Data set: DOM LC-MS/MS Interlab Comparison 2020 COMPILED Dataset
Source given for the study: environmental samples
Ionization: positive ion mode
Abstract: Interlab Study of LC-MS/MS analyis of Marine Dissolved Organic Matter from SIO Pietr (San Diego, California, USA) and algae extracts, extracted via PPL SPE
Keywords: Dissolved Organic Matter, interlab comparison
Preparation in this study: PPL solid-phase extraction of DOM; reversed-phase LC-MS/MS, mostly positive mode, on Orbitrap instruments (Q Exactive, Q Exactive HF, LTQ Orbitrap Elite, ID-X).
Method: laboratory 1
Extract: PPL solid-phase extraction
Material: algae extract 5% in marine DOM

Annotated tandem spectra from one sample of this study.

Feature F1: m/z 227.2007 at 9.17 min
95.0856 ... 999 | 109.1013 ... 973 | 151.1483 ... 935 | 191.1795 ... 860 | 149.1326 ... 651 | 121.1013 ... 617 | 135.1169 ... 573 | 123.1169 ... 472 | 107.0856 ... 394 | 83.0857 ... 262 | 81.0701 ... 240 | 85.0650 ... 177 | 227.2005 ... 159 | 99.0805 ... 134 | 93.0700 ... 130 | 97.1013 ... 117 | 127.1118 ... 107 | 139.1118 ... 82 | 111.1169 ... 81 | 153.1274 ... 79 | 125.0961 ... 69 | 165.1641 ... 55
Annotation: Ion formula C14H27O2+; adduct and structure open. Estimated probability 1.00.
Peak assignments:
- 81.0701 C6H9+
- 83.0857 C6H11+
- 85.0650 C5H9O+
- 93.0700 C7H9+
- 95.0856 C7H11+
- 97.1013 C7H13+
- 99.0805 C6H11O+
- 107.0856 C8H11+
- 109.1013 C8H13+
- 111.1169 C8H15+
- 121.1013 C9H13+
- 123.1169 C9H15+
- 125.0961 C8H13O+
- 127.1118 C8H15O+
- 139.1118 C9H15O+ (loss of C5H12O)
- 149.1326 C11H17+ (loss of C3H10O2)
- 151.1483 C11H19+ (loss of C3H8O2)
- 153.1274 C10H17O+ (loss of C4H10O)
- 165.1641 C12H21+ (loss of C2H6O2)
- 191.1795 C14H23+ (loss of 2 H2O)
- 227.2005 C14H27O2+ precursor

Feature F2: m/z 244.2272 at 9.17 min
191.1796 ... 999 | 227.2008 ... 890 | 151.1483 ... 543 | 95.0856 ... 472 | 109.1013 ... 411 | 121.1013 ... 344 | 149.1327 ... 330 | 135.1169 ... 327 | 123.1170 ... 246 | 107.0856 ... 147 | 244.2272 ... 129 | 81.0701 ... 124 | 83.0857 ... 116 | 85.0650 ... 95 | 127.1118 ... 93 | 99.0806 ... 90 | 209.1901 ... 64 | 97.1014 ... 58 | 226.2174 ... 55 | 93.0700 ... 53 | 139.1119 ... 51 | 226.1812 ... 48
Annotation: Ion formula C14H30NO2+; adduct and structure open. Estimated probability 1.00.
Peak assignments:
- 81.0701 C6H9+
- 83.0857 C6H11+
- 85.0650 C5H9O+
- 93.0700 C7H9+
- 95.0856 C7H11+
- 97.1014 C7H13+
- 99.0806 C6H11O+
- 107.0856 C8H11+
- 109.1013 C8H13+
- 121.1013 C9H13+
- 123.1170 C9H15+
- 127.1118 C8H15O+
- 149.1327 C11H17+ (loss of C3H13NO2)
- 151.1483 C11H19+ (loss of C3H11NO2)
- 191.1796 C14H23+ (loss of 2 H2O + NH3)
- 209.1901 C14H25O+ (loss of H2O + NH3)
- 226.2174 C14H28NO+ (loss of H2O)
- 227.2008 C14H27O2+ (loss of NH3)
- 244.2272 C14H30NO2+ precursor

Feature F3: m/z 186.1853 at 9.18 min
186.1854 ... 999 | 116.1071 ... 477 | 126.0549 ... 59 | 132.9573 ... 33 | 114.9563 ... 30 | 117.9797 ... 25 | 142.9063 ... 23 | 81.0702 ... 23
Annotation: Ion C11H24NO+, likely [M+H]+ of C11H23NO; structure open. Estimated probability 0.96.
Ranked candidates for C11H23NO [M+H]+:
- N-pentylhexanamide, CCCCCNC(=O)CCCCC: 16%
- none of these: 84%
Peak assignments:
- 81.0702 C6H9+
- 116.1071 C6H14NO+ (loss of C5H10)
- 186.1854 C11H24NO+ precursor

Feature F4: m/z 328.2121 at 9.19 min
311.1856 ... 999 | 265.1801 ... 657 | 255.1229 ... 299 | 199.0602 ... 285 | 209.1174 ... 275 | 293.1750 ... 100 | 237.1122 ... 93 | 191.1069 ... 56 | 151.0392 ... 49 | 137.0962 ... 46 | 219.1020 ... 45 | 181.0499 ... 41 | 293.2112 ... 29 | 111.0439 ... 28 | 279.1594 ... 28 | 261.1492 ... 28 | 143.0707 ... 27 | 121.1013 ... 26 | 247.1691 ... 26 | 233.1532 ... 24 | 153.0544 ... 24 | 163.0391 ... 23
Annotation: Ion formula C17H30NO5+; adduct and structure open. Estimated probability 0.99.
Peak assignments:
- 137.0962 C9H13O+
- 151.0392 C8H7O3+
- 199.0602 C9H11O5+
- 209.1174 C12H17O3+
- 255.1229 C13H19O5+ (loss of C4H11N)
- 265.1801 C16H25O3+ (loss of CH5NO2)
- 293.1750 C17H25O4+ (loss of H2O + NH3)
- 311.1856 C17H27O5+ (loss of NH3)

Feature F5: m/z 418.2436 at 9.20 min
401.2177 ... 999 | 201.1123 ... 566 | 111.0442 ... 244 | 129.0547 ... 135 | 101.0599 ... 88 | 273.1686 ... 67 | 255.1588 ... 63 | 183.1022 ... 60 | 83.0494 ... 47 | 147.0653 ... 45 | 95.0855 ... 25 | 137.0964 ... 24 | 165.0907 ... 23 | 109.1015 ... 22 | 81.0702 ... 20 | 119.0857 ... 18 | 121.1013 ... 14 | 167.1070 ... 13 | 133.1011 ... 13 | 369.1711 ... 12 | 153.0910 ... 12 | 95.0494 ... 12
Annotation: Ion formula C20H36NO8+; adduct and structure open. Estimated probability 1.00.
Peak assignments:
- 83.0494 C5H7O+
- 101.0599 C5H9O2+
- 111.0442 C6H7O2+
- 129.0547 C6H9O3+
- 147.0653 C6H11O4+
- 183.1022 C10H15O3+
- 201.1123 C10H17O4+
- 255.1588 C14H23O4+
- 401.2177 C20H33O8+ (loss of NH3)
